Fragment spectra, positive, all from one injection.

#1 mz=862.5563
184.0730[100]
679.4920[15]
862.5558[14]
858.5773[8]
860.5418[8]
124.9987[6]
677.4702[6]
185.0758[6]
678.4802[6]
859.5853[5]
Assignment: The ion is C46H82NNaO10P+. This ion alone may not settle the call. Eluted at 10.8 min.

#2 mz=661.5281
184.0728[100]
661.5277[17] precursor
124.9992[7] C2H6O4P+
185.0780[6]
86.0962[3]
Assignment: C36H74N2O6P+; most likely C36H73N2O6P as [M+H]+. No structure assigned. Eluted at 11.0 min.

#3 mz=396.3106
396.3086[100] precursor
85.0270[19]
144.1019[6] C7H14NO2+
337.2373[4] C20H33O4+
302.1916[3]
217.1880[3]
161.1107[3]
225.0815[3]
265.1216[3]
294.1534[3]
Assignment: [M+H]+ of CAR 16:2, C23H41NO4 (rule-based lipid annotation). Eluted at 7.1 min.

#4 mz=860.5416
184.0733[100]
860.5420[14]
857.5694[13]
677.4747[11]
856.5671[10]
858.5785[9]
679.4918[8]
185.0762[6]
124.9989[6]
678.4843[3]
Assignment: The ion is C46H80NNaO10P+. This ion alone may not settle the call. Eluted at 10.6 min.

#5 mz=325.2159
325.2169[100] precursor
129.0699[34] C10H9+
117.0695[19] C9H9+
159.1155[17] C12H15+
95.0850[14] C7H11+
165.0903[13] C10H13O2+
160.1198[13]
155.0829[12]
265.1968[12]
211.1472[11] C16H19+
Assignment: The ion is C22H29O2+. Eluted at 8.2 min.

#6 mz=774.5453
184.0725[100]
124.9987[10] C2H6O4P+
772.5840[2]
Assignment: Formula only (level 4): ion C45H77NO7P+; adduct uncertain. Eluted at 13.9 min.

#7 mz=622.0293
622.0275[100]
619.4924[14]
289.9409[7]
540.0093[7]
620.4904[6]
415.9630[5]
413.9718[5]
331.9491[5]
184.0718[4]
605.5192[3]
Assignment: Not annotated. Eluted at 12.3 min.

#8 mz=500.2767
359.2573[100] C23H35O3+
500.2769[49] precursor
482.2697[32]
360.2564[21]
157.0970[10]
133.1003[9] C10H13+
216.0690[8]
95.0844[8] C7H11+
129.0530[8]
141.0186[7] C6H5O4+
Assignment: The ion is C25H43NO7P+. Eluted at 7.1 min.

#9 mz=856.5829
184.0722[100]
856.5803[78] precursor
146.9813[44] C2H5NaO4P+
673.5182[27] C45H69O4+
725.5556[25]
86.0964[23] C5H12N+
854.5659[19]
124.9989[14]
651.5253[11]
674.5171[10]
Assignment: The ion is C48H84NNaO8P+. This ion alone may not settle the call. Eluted at 14.7 min.

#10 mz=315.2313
315.2317[100]
241.1950[26] C18H25+
129.0688[23] C10H9+
157.1009[22] C12H13+
131.0842[18] C10H11+
171.1171[18] C13H15+
117.0693[17] C9H9+
143.0836[16]
185.0958[14] C13H13O+
128.0617[14] C10H8+•
Assignment: The ion is C21H31O2+. Eluted at 7.8 min.

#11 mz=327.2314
327.2307[100] precursor
129.0697[27] C10H9+
119.0848[23] C9H11+
267.2108[17] C20H27+
309.2228[16]
285.1833[15] C19H25O2+
143.0827[12]
83.0853[12] C6H11+
109.1029[11]
171.1167[11] C13H15+
Assignment: The ion is C22H31O2+. Eluted at 8.5 min.

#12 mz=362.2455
264.2691[100] C18H34N+
362.2411[29] precursor
262.2585[28]
265.2673[11]
308.2313[10]
150.0970[10]
138.0701[10]
122.0981[9]
253.1298[9]
93.0702[8] C7H9+
Assignment: The ion is C18H37NO4P+. Likely class: Organic phosphoric acids and derivatives. Eluted at 6.9 min.

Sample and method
Species: Homo sapiens
Instrument: maXis 4G
Preparation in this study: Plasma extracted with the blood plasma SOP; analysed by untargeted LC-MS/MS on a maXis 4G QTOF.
Clinical group: healthy
Material: blood plasma
Data set: Nobel twin study blood plasma
